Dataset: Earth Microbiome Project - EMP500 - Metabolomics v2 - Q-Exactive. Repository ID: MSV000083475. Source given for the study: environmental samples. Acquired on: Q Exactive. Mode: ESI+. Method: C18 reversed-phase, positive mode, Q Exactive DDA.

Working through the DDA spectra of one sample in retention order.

{"Spectrum": "F1", "PrecMz": 250.1437, "Z": "1+", "RtSec": 47, "peak_mz": [90.0551,107.0491,116.0706,121.0647,130.0864,133.0648,133.1013,144.1021,146.0727,161.0962,250.1440], "ab": [4,19,11,3,4,11,3,3,3,100,36], "ann": ["C3H8NO2+","C7H7O+","","C8H9O+","","C9H9O+","","","","C11H13O+","precursor"]}
Assignment: Level 3: related to the [M+H]+ ion of a known compound, CCC(=O)NC1CCc2cccc(OC)c2C1, with +O (+15.9949 Da). So [M+H]+ of C14H19NO3. The formula is firmer than the structure.

{"Spectrum": "F2", "PrecMz": 256.1180, "Z": "1+", "RtSec": 49, "peak_mz": [55.0547,59.0496,83.0493,101.0597,156.0655,170.0811,256.1179], "ab": [13,2,5,18,63,2,100], "ann": ["C4H7+","","C5H7O+","C5H9O2+","C7H10NO3+","","precursor"]}
Assignment: Ion C12H18NO5+, likely [M+H]+ of C12H17NO5; structure open.

{"Spectrum": "F3", "PrecMz": 268.1543, "Z": "1+", "RtSec": 49, "peak_mz": [90.0550,105.0699,107.0491,116.0702,121.0652,133.0645,136.0615,161.0962,168.0651,168.1018,204.1387,222.1126,222.1487,232.1337,250.1068,250.1172,250.1437,268.1543], "ab": [14,11,31,9,5,8,11,100,5,11,5,4,6,7,7,5,51,96], "ann": ["C3H8NO2+","C8H9+","C7H7O+","C5H10NO2+","C8H9O+","C9H9O+","","C11H13O+","C8H10NO3+","C9H14NO2+","C13H18NO+","C12H16NO3+","C13H20NO2+","C14H18NO2+","","","C14H20NO3+","precursor"]}
Assignment: Ion C14H22NO4+, likely [M+H]+ of C14H21NO4; structure open.

{"Spectrum": "F4", "PrecMz": 226.1072, "Z": "1+", "RtSec": 50, "peak_mz": [55.0547,83.0492,101.0595,107.0491,126.0548,152.0702,159.0324,162.0542,165.0782,180.0294,180.0654,180.1014,185.0119,203.0225,208.0612,208.0968,221.0329,226.1072], "ab": [7,3,9,5,17,5,8,4,10,7,9,37,12,27,3,60,11,100], "ann": ["C4H7+","C5H7O+","C5H9O2+","C7H7O+","C6H8NO2+","C8H10NO2+","","C9H8NO2+","C9H11NO2+•","","C9H10NO3+","C10H14NO2+","","","","C11H14NO3+","","precursor"]}
Assignment: Composition C11H16NO4+; not identified further.

{"Spectrum": "F5", "PrecMz": 212.0914, "Z": "1+", "RtSec": 51, "peak_mz": [55.0549,59.0496,95.0854,100.0758,112.0392,126.0550,138.0915,166.0501,166.0858,184.0970,194.0814,194.1173,212.0918], "ab": [3,4,2,2,74,3,15,5,10,9,7,8,100], "ann": ["","C3H7O+","","","C5H6NO2+","C6H8NO2+","C8H12NO+","C8H8NO3+","C9H12NO2+","C9H14NO3+","C10H12NO3+","","precursor"]}
Assignment: Ion C10H14NO4+, likely [M+H]+ of C10H13NO4; structure open.

{"Spectrum": "F6", "PrecMz": 259.1177, "Z": "1+", "RtSec": 53, "peak_mz": [57.0340,79.0545,83.0492,93.0699,95.0855,101.0597,111.0440,111.0803,121.0647,139.0753,157.0862,167.0703,185.0806,197.0483,203.0911,215.0590,241.0387,259.1176], "ab": [15,5,15,11,5,5,22,6,14,53,11,100,18,5,5,9,7,43], "ann": ["C3H5O+","C6H7+","C5H7O+","C7H9+","C7H11+","C5H9O2+","C6H7O2+","C7H11O+","C8H9O+","C8H11O2+","C8H13O3+","C9H11O3+","C9H13O4+","","C9H15O5+","","","precursor"]}
Assignment: Composition C12H19O6+; not identified further.

{"Spectrum": "F7", "PrecMz": 262.1436, "Z": "1+", "RtSec": 54, "peak_mz": [53.9698,83.0487,86.0963,100.0757,102.0551,105.0694,107.0492,128.0705,133.0650,148.1881,150.0768,161.0961,204.1005,220.2258,234.1484,262.1450], "ab": [3,3,3,5,7,3,21,8,10,3,3,100,3,4,5,21], "ann": ["","","","C5H10NO+","C4H8NO2+","","C7H7O+","C6H10NO2+","C9H9O+","","","C11H13O+","","","C14H20NO2+","precursor"]}
Assignment: Composition C15H20NO3+; not identified further.

{"Spectrum": "F8", "PrecMz": 111.0804, "Z": "1+", "RtSec": 55, "peak_mz": [53.0391,55.0184,55.0547,65.0390,67.0546,68.9975,69.0338,81.0700,83.0492,91.0543,93.0336,93.0698,95.0491,111.0803], "ab": [3,26,100,13,13,4,70,4,39,12,3,21,7,51], "ann": ["","C3H3O+","C4H7+","C5H5+","C5H7+","","C4H5O+","","C5H7O+","","","C7H9+","C6H7O+","precursor"]}
Assignment: Composition C7H11O+; not identified further.

{"Spectrum": "F9", "PrecMz": 220.1333, "Z": "1+", "RtSec": 63, "peak_mz": [58.0655,84.0805,86.0602,100.0757,107.0490,114.0910,121.0646,133.0646,133.1017,143.0832,152.0682,161.0960,192.0642,202.0853,220.1328], "ab": [6,3,9,12,24,4,7,13,2,2,5,100,4,5,49], "ann": ["C3H8N+","","C4H8NO+","C5H10NO+","C7H7O+","C6H12NO+","C8H9O+","C9H9O+","","","","C11H13O+","","","precursor"]}
Assignment: Composition C13H18NO2+; not identified further.

{"Spectrum": "F10", "PrecMz": 280.1542, "Z": "1+", "RtSec": 63, "peak_mz": [86.0600,100.0758,107.0490,120.0656,121.0648,128.0704,133.0646,146.0717,146.0817,161.0960,178.1223,220.1332,262.1436,280.1543], "ab": [3,4,18,2,4,3,7,2,4,100,2,14,16,30], "ann": ["","C5H10NO+","C7H7O+","","C8H9O+","","C9H9O+","","","C11H13O+","","C13H18NO2+","C15H20NO3+","precursor"]}
Assignment: Composition C15H22NO4+; not identified further.

{"Spectrum": "F11", "PrecMz": 240.1229, "Z": "1+", "RtSec": 64, "peak_mz": [54.9052,55.0548,59.0496,69.0702,73.0649,83.0490,101.0599,108.0444,108.0512,125.0469,126.0548,140.0705,176.0710,180.0651,194.0810,222.0764,222.1133,240.1229], "ab": [2,8,4,3,2,3,10,18,3,2,28,31,2,2,5,4,4,100], "ann": ["","C4H7+","C3H7O+","C5H9+","C4H9O+","C5H7O+","C5H9O2+","C6H6NO+","","","C6H8NO2+","C7H10NO2+","C10H10NO2+","C9H10NO3+","C10H12NO3+","","C12H16NO3+","precursor"]}
Assignment: Composition C12H18NO4+; not identified further.

{"Spectrum": "F12", "PrecMz": 279.1817, "Z": "1+", "RtSec": 65, "peak_mz": [58.0312,60.0149,72.0811,107.0490,114.1025,115.0866,149.0236,149.0600,219.1493,220.1333,224.1825,262.1558,279.1816], "ab": [4,3,16,24,27,8,4,12,25,59,5,31,100], "ann": ["","","C4H10N+","C7H7O+","C5H12N3+","C5H11N2O+","","C9H9O2+","C13H19N2O+","C13H18NO2+","","C14H20N3O2+","precursor"]}
Assignment: Ion C14H23N4O2+, likely [M+H]+ of C14H22N4O2; structure open.
Candidates for C14H22N4O2 [M+H]+, with the chance of each: N=C(N)NCCCCNC(=O)CCc1ccc(O)cc1 (in silico) (22%) | not listed (78%)
